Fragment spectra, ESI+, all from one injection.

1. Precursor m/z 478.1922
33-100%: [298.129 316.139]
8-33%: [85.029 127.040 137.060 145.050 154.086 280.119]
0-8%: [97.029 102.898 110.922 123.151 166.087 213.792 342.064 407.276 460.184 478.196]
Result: Ion formula C20H32NO12+; adduct and structure open. Estimated probability 1.00. Elutes at 1.9 min.
Annotated peaks: 85.029 C4H5O2+; 137.060 C8H9O2+; 145.050 C6H9O4+; 154.086 C8H12NO2+; 280.119 C14H18NO5+ (loss of C6H14O7); 298.129 C14H20NO6+ (loss of C6H12O6); 316.139 C14H22NO7+ (loss of C6H10O5); 460.184 C20H30NO11+ (loss of H2O); 478.196 C20H32NO12+ (precursor)

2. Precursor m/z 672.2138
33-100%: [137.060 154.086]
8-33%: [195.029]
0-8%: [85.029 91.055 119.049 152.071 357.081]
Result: Ion formula probably C29H38NO17+. Estimated probability 0.71. Elutes at 1.9 min.
Annotated peaks: 137.060 C8H9O2+; 152.071 C8H10NO2+; 154.086 C8H12NO2+; 195.029 C9H7O5+

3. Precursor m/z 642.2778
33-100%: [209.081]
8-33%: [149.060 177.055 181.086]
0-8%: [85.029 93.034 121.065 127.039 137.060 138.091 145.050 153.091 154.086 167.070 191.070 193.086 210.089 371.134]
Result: Likely formula C30H40O14 ([M+NH4]+, ion C30H44NO14+). Estimated probability 0.97. Elutes at 1.9 min.
Annotated peaks: 137.060 C8H9O2+; 149.060 C9H9O2+; 154.086 C8H12NO2+; 177.055 C10H9O3+; 181.086 C10H13O3+; 209.081 C11H13O4+

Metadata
Organism or sample type: Cordyline fruticosa
Acquired on: Orbitrap Fusion
Setting: botanical garden, adult live plants
Material: leaf
Study: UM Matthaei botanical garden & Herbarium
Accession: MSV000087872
